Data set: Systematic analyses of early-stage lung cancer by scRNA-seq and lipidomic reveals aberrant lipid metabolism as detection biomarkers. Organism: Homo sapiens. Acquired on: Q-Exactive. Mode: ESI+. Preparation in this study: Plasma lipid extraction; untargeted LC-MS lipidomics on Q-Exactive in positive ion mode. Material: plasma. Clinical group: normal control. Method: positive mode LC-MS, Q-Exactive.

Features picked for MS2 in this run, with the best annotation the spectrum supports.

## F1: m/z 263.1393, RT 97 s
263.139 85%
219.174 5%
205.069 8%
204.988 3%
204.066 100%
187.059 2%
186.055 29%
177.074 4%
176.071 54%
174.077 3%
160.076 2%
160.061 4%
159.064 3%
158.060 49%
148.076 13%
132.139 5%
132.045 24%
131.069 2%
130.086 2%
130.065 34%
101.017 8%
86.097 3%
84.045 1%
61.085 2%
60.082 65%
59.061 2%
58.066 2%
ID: The ion is C14H19N2O3+. Estimated probability 1.00.
Peak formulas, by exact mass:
- 263.139 = precursor
- 204.066 = C11H10NO3+
- 186.055 = C11H8NO2+
- 176.071 = C10H10NO2+
- 158.060 = C10H8NO+
- 148.076 = C9H10NO+
- 132.045 = C8H6NO+
- 130.065 = C9H8N+
- 60.082 = C3H10N+
Structure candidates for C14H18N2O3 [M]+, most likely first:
- C[N+](C)(C)C(Cc1c[nH]c2ccc(O)cc12)C(=O)[O-] 30%
- other 70%

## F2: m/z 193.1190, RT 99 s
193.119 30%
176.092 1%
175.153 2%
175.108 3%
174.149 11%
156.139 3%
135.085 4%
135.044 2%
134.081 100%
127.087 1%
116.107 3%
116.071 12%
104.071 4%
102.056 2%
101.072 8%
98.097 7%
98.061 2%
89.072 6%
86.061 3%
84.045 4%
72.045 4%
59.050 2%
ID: Ion C7H17N2O4+, likely [M+H]+ of C7H16N2O4; structure open. Class: Carboxylic acids and derivatives. Estimated probability 0.97.
Peak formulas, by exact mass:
- 193.119 = precursor
- 134.081 = C5H12NO3+
- 116.071 = C5H10NO2+
- 101.072 = C4H9N2O+
- 98.097 = C6H12N+
- 89.072 = C3H9N2O+
- 84.045 = C4H6NO+
- 72.045 = C3H6NO+
Structure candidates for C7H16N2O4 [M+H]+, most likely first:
- NC(=O)CCNC(CO)(CO)CO 49%
- other 51%

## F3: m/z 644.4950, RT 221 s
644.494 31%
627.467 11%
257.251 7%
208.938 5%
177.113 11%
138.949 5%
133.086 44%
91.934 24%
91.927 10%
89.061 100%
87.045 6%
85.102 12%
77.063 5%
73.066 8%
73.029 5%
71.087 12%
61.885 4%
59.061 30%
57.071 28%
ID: Ion C32H70NO11+, likely [M+NH4]+ of C32H66O11; structure open. Class: Organooxygen compounds. Estimated probability 0.92.
Peak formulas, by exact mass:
- 644.494 = precursor
- 627.467 = C32H67O11+
- 257.251 = C16H33O2+
- 177.113 = C8H17O4+
- 133.086 = C6H13O3+
- 89.061 = C4H9O2+
- 87.045 = C4H7O2+
- 85.102 = C6H13+
- 73.066 = C4H9O+
- 73.029 = C3H5O2+
- 71.087 = C5H11+
- 57.071 = C4H9+
Structure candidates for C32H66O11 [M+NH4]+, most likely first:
- CCCCCCCCCCCCOCCOCCOCCOCCOCCOCCOCCOCCOCCOCCO 46%
- other 54%

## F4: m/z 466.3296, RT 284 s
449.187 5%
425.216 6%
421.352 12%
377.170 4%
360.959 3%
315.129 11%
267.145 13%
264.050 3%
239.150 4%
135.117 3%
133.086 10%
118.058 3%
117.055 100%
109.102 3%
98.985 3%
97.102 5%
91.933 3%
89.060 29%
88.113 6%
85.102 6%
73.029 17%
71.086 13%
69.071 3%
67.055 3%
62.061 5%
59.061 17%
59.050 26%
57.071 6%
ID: The ion is C23H49NO6P+. Estimated probability 0.95.
Peak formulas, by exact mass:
- 117.055 = C5H9O3+
- 97.102 = C7H13+
- 88.113 = C5H14N+
- 85.102 = C6H13+
- 73.029 = C3H5O2+
- 71.086 = C5H11+
- 62.061 = C2H8NO+
- 59.050 = C3H7O+
- 57.071 = C4H9+

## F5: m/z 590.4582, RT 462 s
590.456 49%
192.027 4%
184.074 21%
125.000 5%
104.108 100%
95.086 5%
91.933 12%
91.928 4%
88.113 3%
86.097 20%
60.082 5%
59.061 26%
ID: The ion is C32H65NO6P+. Class: Glycerophospholipids. Estimated probability 0.98.
Peak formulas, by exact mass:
- 590.456 = precursor
- 184.074 = C5H15NO4P+
- 125.000 = C2H6O4P+
- 104.108 = C5H14NO+
- 95.086 = C7H11+
- 86.097 = C5H12N+
- 60.082 = C3H10N+
